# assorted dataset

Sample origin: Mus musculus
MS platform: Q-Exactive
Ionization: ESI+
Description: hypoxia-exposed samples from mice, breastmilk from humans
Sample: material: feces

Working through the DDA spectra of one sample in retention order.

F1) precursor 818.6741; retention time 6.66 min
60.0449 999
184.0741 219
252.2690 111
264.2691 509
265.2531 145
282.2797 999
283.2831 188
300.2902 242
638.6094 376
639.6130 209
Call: Ion C46H92NO10+, likely [M+H]+ of C46H91NO10; structure open.
Peak assignments: m/z 638.6094 C40H80NO4+; m/z 300.2902 C18H38NO2+; m/z 282.2797 C18H36NO+; m/z 265.2531 C18H33O+; m/z 264.2691 C18H34N+; m/z 252.2690 C17H34N+; m/z 184.0741 C9H12O4+•; m/z 60.0449 C2H6NO+

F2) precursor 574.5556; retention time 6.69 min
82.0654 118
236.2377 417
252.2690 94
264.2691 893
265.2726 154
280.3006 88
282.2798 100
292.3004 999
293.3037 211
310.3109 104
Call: Lipid: Cer 38:2;O2 (C38H73NO3, [M+H-H2O]+). Only the total of carbons and double bonds is known.
Peak assignments: m/z 310.3109 C20H40NO+; m/z 292.3004 C20H38N+; m/z 282.2798 C18H36NO+; m/z 280.3006 C19H38N+; m/z 264.2691 C18H34N+; m/z 252.2690 C17H34N+; m/z 236.2377 C16H30N+; m/z 82.0654 C5H8N+

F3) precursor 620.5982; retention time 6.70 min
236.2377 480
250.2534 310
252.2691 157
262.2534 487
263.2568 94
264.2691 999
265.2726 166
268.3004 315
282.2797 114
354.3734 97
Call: Cer 40:2;O2, C40H77NO3, [M+H]+; ceramide by its class-specific fragments. Only the total of carbons and double bonds is known.
Peak assignments: m/z 354.3734 C23H48NO+; m/z 282.2797 C18H36NO+; m/z 268.3004 C18H38N+; m/z 264.2691 C18H34N+; m/z 262.2534 C18H32N+; m/z 252.2691 C17H34N+; m/z 250.2534 C17H32N+; m/z 236.2377 C16H30N+

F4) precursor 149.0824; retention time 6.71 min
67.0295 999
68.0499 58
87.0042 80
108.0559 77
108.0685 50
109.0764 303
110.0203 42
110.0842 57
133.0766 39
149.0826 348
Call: Composition C7H9N4+; not identified further.
Peak assignments: m/z 149.0826 C7H9N4+ precursor; m/z 109.0764 C6H9N2+ (CN2 lost); m/z 108.0559 C5H6N3+ (C2H3N lost); m/z 68.0499 C4H6N+ (C3H3N3 lost); m/z 67.0295 C3H3N2+ (C4H6N2 lost)
Candidates for C7H8N4 [M+H]+, with the chance of each: 0.07 (2,6-dimethylpyrimidin-4-yl)cyanamide, Cc1cc(NC#N)nc(C)n1; 0.03 5,7-dimethyl-[1,2,4]triazolo[1,5-a]pyrimidine, Cc1cc(C)n2ncnc2n1; 0.90 something else

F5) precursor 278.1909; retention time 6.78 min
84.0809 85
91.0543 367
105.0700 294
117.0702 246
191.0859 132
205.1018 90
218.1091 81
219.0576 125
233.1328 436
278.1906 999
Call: Composition C20H24N+; not identified further.
Peak assignments: m/z 278.1906 C20H24N+ precursor; m/z 233.1328 C18H17+ (C2H7N lost); m/z 218.1091 C17H14+•; m/z 205.1018 C16H13+ (C4H11N lost); m/z 191.0859 C15H11+ (C5H13N lost); m/z 117.0702 C9H9+; m/z 105.0700 C8H9+; m/z 91.0543 C7H7+; m/z 84.0809 C5H10N+

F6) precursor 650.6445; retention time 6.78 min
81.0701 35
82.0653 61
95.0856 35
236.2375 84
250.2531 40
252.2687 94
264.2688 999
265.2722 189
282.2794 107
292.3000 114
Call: ceramide; Cer 18:1;O2/24:0; C42H83NO3; [M+H]+. Double-bond positions are not determined.
Peak assignments: m/z 292.3000 C20H38N+; m/z 282.2794 C18H36NO+; m/z 264.2688 C18H34N+; m/z 252.2687 C17H34N+; m/z 236.2375 C16H30N+; m/z 82.0653 C5H8N+

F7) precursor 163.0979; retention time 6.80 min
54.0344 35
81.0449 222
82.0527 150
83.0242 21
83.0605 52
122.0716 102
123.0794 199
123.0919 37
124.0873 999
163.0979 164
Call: Composition C8H11N4+; not identified further.
Peak assignments: m/z 163.0979 C8H11N4+ precursor; m/z 124.0873 C6H10N3+ (C2HN lost); m/z 123.0794 C6H9N3+•; m/z 122.0716 C6H8N3+ (C2H3N lost); m/z 83.0605 C4H7N2+ (C4H4N2 lost); m/z 81.0449 C4H5N2+ (C4H6N2 lost)

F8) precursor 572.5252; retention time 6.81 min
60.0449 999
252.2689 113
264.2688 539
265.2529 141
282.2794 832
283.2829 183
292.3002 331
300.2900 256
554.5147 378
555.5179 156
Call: Composition C34H70NO5+; not identified further.
Peak assignments: m/z 554.5147 C34H68NO4+ (H2O lost); m/z 300.2900 C18H38NO2+; m/z 292.3002 C20H38N+; m/z 282.2794 C18H36NO+; m/z 265.2529 C18H33O+; m/z 264.2688 C18H34N+; m/z 252.2689 C17H34N+; m/z 60.0449 C2H6NO+
